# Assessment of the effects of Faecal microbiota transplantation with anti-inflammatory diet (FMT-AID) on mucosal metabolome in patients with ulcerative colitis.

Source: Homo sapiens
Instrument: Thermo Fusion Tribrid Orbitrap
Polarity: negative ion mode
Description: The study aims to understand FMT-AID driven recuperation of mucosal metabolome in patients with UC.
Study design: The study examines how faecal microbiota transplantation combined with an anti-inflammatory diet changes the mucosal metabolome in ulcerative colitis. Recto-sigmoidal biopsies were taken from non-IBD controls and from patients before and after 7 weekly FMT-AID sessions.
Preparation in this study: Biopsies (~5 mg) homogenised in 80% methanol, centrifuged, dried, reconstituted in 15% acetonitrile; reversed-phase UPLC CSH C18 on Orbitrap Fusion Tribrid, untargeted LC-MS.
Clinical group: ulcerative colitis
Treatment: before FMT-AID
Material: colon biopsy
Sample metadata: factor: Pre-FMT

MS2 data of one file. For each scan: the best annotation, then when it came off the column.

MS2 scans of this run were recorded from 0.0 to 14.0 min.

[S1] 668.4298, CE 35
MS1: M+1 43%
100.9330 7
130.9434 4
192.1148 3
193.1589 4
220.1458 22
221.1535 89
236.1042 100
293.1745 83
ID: Main product ions: 293.1745 C17H25O4-, 236.1042 C9H19NO4P-, 221.1535 C14H21O2-. Level 4: C36H64NO8P | [M-H]-. Eluted at 9.6 min.

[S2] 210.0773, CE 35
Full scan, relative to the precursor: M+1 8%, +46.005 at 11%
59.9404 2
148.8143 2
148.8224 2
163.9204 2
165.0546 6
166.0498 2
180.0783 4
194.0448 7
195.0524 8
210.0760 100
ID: Assigned ions: 194.0448 C9H8NO4-, 166.0498 C8H8NO3-, 165.0546 C9H9O3-. Likely formula C10H13NO4 ([M-H]-, ion C10H12NO4-). Class: Benzene and substituted derivatives. Confidence 0.96. Eluted at 9.6 min.
Chance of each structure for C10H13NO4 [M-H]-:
3-tert-butyl-5-nitrobenzene-1,2-diol, CC(C)(C)c1cc([N+](=O)[O-])cc(O)c1O (0.46)
5-tert-butyl-3-nitrobenzene-1,2-diol, CC(C)(C)c1cc(O)c(O)c([N+](=O)[O-])c1 (0.11)
none of these (0.43)

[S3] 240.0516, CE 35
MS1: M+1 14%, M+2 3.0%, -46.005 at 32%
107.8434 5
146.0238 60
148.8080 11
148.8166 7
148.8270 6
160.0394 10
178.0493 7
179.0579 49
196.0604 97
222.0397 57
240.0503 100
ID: Assigned ions: 222.0397 C10H8NO5-, 196.0604 C9H10NO4-, 178.0493 C9H8NO3-, 160.0394 C9H6NO2-. Ion formula C10H10NO6-; adduct and structure open. Confidence 0.99. Eluted at 9.1 min.

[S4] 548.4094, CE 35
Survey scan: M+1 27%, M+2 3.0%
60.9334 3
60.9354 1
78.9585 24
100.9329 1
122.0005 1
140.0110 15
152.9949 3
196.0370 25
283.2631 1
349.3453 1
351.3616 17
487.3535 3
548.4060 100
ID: Fragments: 351.3616 C24H47O-, 196.0370 C5H11NO5P-, 78.9585 O3P-. Ion formula C29H59NO6P-; adduct and structure open. Confidence 0.99. Eluted at 11.6 min.

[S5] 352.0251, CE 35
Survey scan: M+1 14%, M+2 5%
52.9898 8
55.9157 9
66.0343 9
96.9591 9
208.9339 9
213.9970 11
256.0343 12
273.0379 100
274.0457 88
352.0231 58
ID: Fragments: 274.0457 C12H8N3O5-, 66.0343 C4H4N-. Ion formula probably C13H10N3O7S-. Confidence 0.65. Eluted at 9.2 min.
Chance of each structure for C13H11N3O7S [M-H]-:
N-(2,4-dinitro-6-phenoxyphenyl)methanesulfonamide, CS(=O)(=O)Nc1c(Oc2ccccc2)cc([N+](=O)[O-])cc1[N+](=O)[O-] (0.17)
N-(2-methoxy-5-nitrophenyl)-4-nitrobenzenesulfonamide, COc1ccc([N+](=O)[O-])cc1NS(=O)(=O)c1ccc([N+](=O)[O-])cc1 (0.05)
none of these (0.78)

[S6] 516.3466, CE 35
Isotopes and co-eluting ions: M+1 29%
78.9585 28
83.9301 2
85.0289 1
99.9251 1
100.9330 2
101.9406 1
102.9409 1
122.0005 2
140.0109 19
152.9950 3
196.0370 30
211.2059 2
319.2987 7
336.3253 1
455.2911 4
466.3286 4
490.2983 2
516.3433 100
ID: Main product ions: 319.2987 C22H39O-, 196.0370 C5H11NO5P-, 140.0109 C2H7NO4P-, 78.9585 O3P-. Ion formula C27H51NO6P-; adduct and structure open. Class: Glycerophospholipids. Confidence 0.96. Eluted at 11.5 min.

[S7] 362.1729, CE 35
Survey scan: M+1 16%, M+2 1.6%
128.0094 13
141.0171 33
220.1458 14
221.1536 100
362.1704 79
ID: Main product ions: 221.1536 C14H21O2-, 128.0094 C3H2N3O3-. Formula only (level 4): C18H25N3O5, [M-H]-. Eluted at 9.2 min.

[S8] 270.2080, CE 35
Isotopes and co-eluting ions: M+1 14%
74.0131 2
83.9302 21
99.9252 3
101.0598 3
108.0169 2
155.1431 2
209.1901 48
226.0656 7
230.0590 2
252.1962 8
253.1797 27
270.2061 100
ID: Peaks explained: 253.1797 C15H25O3-, 252.1962 C15H26NO2-, 209.1901 C14H25O-, 101.0598 C5H9O2-. Likely formula C15H29NO3 ([M-H]-, ion C15H28NO3-). Class: Fatty Acyls. Confidence 0.98. Eluted at 9.8 min.
Chance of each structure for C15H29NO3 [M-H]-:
15-amino-15-oxopentadecanoic acid, NC(=O)CCCCCCCCCCCCCC(=O)O (in silico) (0.20)
none of these (0.80)

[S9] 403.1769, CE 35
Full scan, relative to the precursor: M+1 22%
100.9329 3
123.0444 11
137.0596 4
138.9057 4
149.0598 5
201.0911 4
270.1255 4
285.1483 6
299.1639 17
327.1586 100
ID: Main product ions: 327.1586 C20H23O4-, 299.1639 C19H23O3-, 123.0444 C7H7O2-. Ion formula C22H27O7-; adduct and structure open. Class: Steroids and steroid derivatives. Confidence 1.00. Eluted at 8.8 min.
Chance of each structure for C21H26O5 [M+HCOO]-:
CC12CCC(=O)C=C1C=CC1C2C(=O)CC2(C)C1CCC2(O)C(=O)CO (in silico) (0.13)
none of these (0.87)

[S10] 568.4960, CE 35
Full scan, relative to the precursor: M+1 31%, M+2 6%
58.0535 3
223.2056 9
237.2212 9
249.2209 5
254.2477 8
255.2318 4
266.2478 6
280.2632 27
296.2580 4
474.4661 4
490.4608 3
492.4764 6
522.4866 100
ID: Main product ions: 522.4866 C33H64NO3-, 280.2632 C18H34NO-, 237.2212 C16H29O-. Likely formula C33H65NO3 ([M+HCOO]-, ion C34H66NO5-). Class: Sphingolipids. Confidence 1.00. Eluted at 11.0 min.

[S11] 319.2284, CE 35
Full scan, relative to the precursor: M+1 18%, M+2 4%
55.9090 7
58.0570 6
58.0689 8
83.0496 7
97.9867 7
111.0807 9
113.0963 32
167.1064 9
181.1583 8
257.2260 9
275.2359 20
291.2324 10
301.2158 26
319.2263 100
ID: Fragments: 301.2158 C20H29O2-, 275.2359 C19H31O-, 113.0963 C7H13O-. Likely formula C20H32O3 ([M-H]-, ion C20H31O3-). Confidence 0.99. Eluted at 10.0 min.

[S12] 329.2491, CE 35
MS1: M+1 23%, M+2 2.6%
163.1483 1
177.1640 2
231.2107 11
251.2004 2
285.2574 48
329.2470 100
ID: Ion formula C22H33O2-; adduct and structure open. Class: Fatty Acyls. Possibly formed in the source. Confidence 1.00. Eluted at 10.8 min.

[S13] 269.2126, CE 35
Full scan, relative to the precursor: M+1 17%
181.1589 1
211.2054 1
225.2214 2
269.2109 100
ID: Main product ions: 225.2214 C15H29O-, 211.2054 C14H27O-, 181.1589 C12H21O-. Ion formula C16H29O3-; adduct and structure open. Possibly formed in the source. Confidence 0.96. Eluted at 10.3 min.

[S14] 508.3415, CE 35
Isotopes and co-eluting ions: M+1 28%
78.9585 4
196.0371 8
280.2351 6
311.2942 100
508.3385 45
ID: Main product ions: 311.2942 C20H39O2-, 196.0371 C5H11NO5P-. Lipid: LPE 20:0 (C25H52NO7P, [M-H]-). Eluted at 11.5 min.

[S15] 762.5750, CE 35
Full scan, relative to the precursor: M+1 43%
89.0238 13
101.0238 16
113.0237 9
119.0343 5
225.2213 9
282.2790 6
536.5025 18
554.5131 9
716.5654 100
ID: Main product ions: 716.5654 C40H78NO9-, 536.5025 C34H66NO3-, 101.0238 C4H5O3-. Likely formula C40H79NO9 ([M+HCOO]-, ion C41H80NO11-). Confidence 0.93. Eluted at 11.5 min.

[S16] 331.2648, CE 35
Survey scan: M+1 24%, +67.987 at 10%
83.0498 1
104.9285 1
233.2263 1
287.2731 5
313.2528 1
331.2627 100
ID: Fragments: 313.2528 C22H33O-, 287.2731 C21H35-, 233.2263 C17H29-, 83.0498 C5H7O-. Ion formula C22H35O2-; adduct and structure open. Class: Fatty Acyls. Confidence 1.00. Eluted at 11.3 min.

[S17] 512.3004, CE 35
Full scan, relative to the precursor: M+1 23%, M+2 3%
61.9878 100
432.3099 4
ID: Ion formula C23H47NO9P-; adduct and structure open. Another ion of the same compound would help confirm this. Confidence 0.97. Eluted at 11.0 min.

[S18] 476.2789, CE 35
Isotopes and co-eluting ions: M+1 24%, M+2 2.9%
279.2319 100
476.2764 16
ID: Likely formula C23H44NO7P ([M-H]-, ion C23H43NO7P-). Class: Glycerophospholipids. Confidence 1.00. Eluted at 10.7 min.

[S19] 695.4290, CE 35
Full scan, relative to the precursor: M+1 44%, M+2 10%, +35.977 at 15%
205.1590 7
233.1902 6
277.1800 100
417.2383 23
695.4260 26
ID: Peaks explained: 417.2383 C23H33N2O5-, 277.1800 C17H25O3-, 205.1590 C14H21O-. Ion formula C40H59N2O8-; adduct and structure open. Class: Carboxylic acids and derivatives. Confidence 1.00. Eluted at 11.2 min.

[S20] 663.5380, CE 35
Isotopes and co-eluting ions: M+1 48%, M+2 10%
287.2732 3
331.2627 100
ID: Ion formula C44H71O4-; adduct and structure open. Class: Fatty Acyls. Confidence 0.98. Eluted at 11.3 min.

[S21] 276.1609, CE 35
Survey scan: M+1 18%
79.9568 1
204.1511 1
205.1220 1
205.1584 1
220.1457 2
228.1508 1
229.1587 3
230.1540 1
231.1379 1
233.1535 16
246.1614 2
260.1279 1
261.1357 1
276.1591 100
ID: Fragments: 233.1535 C15H21O2-, 231.1379 C15H19O2-. Ion formula C16H22NO3-; adduct and structure open. Class: Benzene and substituted derivatives. Confidence 1.00. Eluted at 10.5 min.

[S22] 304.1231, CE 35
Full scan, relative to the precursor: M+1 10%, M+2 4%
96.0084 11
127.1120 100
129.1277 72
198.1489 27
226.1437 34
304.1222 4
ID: Main product ions: 226.1437 C12H20NO3-, 129.1277 C8H17O-, 127.1120 C8H15O-. Best formula C13H23NO5S as [M-H]-; not identified further. Eluted at 10.7 min.

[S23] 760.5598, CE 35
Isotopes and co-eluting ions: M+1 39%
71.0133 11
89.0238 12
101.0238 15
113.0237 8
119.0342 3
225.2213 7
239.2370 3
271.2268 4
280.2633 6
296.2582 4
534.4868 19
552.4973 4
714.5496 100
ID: Main product ions: 714.5496 C40H76NO9-, 534.4868 C34H64NO3-. [M+HCOO]- of HexCer 34:1;O3, C40H77NO9. Confidence 0.96. Eluted at 10.6 min.

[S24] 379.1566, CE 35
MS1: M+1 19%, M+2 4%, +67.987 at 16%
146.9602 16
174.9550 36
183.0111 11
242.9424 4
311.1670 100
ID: Likely formula C17H28O3S ([M-H+HCOONa]-, ion C18H28NaO5S-). Class: Benzene and substituted derivatives. Another ion of the same compound would help confirm this. Confidence 0.90. Eluted at 11.9 min.

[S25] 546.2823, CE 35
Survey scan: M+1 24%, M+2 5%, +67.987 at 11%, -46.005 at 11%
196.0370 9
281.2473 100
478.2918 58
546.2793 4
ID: Ion formula C24H46NNaO9P-; adduct and structure open. Another ion of the same compound would help confirm this. Confidence 0.98. Eluted at 11.3 min.

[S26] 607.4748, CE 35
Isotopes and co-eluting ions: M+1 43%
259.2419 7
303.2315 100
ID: Assigned ions: 303.2315 C20H31O2-, 259.2419 C19H31-. Ion formula C40H63O4-; adduct and structure open. Class: Fatty Acyls. Confidence 1.00. Eluted at 9.9 min.

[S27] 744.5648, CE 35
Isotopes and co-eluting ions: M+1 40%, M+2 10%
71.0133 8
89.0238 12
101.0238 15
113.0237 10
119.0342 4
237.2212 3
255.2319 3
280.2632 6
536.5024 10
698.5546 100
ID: Fragments: 698.5546 C40H76NO8-, 101.0238 C4H5O3-, 89.0238 C3H5O3-. Ion formula C41H78NO10-; adduct and structure open. Confidence 1.00. Eluted at 11.0 min.
